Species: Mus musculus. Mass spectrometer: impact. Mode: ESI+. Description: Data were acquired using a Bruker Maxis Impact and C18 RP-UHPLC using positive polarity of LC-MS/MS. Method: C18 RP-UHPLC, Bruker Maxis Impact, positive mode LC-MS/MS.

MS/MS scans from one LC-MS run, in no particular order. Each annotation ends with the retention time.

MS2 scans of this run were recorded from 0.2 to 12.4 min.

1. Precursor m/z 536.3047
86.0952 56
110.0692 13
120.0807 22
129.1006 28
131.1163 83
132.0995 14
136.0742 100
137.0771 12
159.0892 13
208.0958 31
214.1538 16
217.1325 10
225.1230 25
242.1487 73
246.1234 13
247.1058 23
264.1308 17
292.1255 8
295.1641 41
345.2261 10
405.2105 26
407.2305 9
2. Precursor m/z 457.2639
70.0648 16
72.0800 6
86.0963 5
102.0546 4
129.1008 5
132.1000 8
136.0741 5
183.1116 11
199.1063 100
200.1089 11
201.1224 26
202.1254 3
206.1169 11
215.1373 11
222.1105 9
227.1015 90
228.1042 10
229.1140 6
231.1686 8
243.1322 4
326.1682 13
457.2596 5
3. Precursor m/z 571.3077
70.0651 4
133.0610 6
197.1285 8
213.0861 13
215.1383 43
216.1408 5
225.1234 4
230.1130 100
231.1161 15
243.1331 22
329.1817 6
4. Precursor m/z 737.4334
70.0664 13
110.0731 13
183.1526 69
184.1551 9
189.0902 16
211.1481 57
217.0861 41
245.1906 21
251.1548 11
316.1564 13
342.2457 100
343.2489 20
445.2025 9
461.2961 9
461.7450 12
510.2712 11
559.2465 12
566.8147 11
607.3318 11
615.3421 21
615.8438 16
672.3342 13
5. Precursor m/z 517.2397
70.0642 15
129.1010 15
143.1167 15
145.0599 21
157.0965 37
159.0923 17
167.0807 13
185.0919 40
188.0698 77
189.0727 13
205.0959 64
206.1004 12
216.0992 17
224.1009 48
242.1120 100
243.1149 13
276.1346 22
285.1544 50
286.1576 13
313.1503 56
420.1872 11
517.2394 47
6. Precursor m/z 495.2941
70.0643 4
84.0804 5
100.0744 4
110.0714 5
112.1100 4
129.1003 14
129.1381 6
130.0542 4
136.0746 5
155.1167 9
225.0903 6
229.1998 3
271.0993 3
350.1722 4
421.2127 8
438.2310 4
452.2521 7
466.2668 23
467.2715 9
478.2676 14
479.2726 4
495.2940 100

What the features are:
1 (536.3047): Ion C26H42N5O7+, likely [M+H]+ of C26H41N5O7; structure open. Class: Polypeptides. Eluted at 200 s.
Peak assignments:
86.0952 = C5H12N+
208.0958 = C11H14NO3+
214.1538 = C10H20N3O2+
217.1325 = C13H17N2O+
225.1230 = C11H17N2O3+
242.1487 = C11H20N3O3+
246.1234 = C13H16N3O2+
292.1255 = C9H18N5O6+
295.1641 = C15H23N2O4+
405.2105 = C20H29N4O5+
2 (457.2639): Ion C21H37N4O7+, likely [M+H]+ of C21H36N4O7; structure open. Eluted at 175 s.
Peak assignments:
70.0648 = C4H8N+
72.0800 = C4H10N+
86.0963 = C5H12N+
102.0546 = C4H8NO2+
129.1008 = C6H13N2O+
183.1116 = C9H15N2O2+
199.1063 = C9H15N2O3+
201.1224 = C9H17N2O3+
206.1169 = C12H16NO2+
215.1373 = C10H19N2O3+
227.1015 = C10H15N2O4+
229.1140 = C5H17N4O6+
231.1686 = C11H23N2O3+
326.1682 = C15H24N3O5+
457.2596 = C21H37N4O7+ precursor
3 (571.3077): Ion C25H43N6O9+, likely [M+H]+ of C25H42N6O9; structure open. Class: Polypeptides. Eluted at 155 s.
Candidates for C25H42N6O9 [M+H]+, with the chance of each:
49% CCC(C)C(NC(=O)C(N)CCC(=O)O)C(=O)NC(C(=O)N1CCCC1C(=O)NC(CC(N)=O)C(=O)O)C(C)C
51% something else
Peak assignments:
133.0610 = C4H9N2O3+
197.1285 = C10H17N2O2+
213.0861 = C9H13N2O4+
215.1383 = C10H19N2O3+
225.1234 = C11H17N2O3+
230.1130 = C9H16N3O4+
4 (737.4334): C42H54FN8O3+ fits the precursor and fragments; [M+H]+ of C42H53FN8O3. Structure not assigned. Eluted at 270 s.
Peak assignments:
183.1526 = C12H20F+
217.0861 = C13H13O3+
510.2712 = C32H36N3O3+
559.2465 = C37H34FNO3+•
5 (517.2397): Ion C24H33N6O7+, likely [M+H]+ of C24H32N6O7; structure open. Class: Polypeptides. Eluted at 159 s.
Candidates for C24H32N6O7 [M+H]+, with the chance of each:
23% CC(NC(=O)CNC(=O)C(CO)NC(=O)C1CCCN1)C(=O)NC(Cc1c[nH]c2ccccc12)C(=O)O (in silico)
77% something else
Peak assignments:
70.0642 = C4H8N+
129.1010 = C6H13N2O+
143.1167 = C7H15N2O+
145.0599 = C5H9N2O3+
157.0965 = C7H13N2O2+
159.0923 = C10H11N2+
167.0807 = C8H11N2O2+
185.0919 = C8H13N2O3+
188.0698 = C11H10NO2+
205.0959 = C11H13N2O2+
242.1120 = C10H16N3O4+
276.1346 = C14H18N3O3+
285.1544 = C12H21N4O4+
313.1503 = C13H21N4O5+
420.1872 = C19H26N5O6+
517.2394 = C24H33N6O7+ precursor
6 (495.2941): Ion C28H39N4O4+, likely [M+H]+ of C28H38N4O4; structure open. Eluted at 171 s.
Candidates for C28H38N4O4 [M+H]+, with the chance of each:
14% O=C1CC2NCCCNCCCCN(CCCN1)C(=O)CCc1ccc(O)c(c1)Oc1ccc2cc1 (in silico)
3% O=C1CC2NCCCNCCCCN(CCCN1)C(=O)C(Cc1ccc(O)cc1)c1cc2ccc1O (in silico)
83% something else
Peak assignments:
70.0643 = C4H8N+
84.0804 = C5H10N+
110.0714 = C5H8N3+
129.1381 = C7H17N2+
136.0746 = C8H10NO+
155.1167 = C8H15N2O+
225.0903 = C15H13O2+
271.0993 = C19H13NO+•
350.1722 = C22H24NO3+
421.2127 = C25H29N2O4+
452.2521 = C26H34N3O4+
466.2668 = C27H36N3O4+
478.2676 = C28H36N3O4+
495.2940 = C28H39N4O4+ precursor
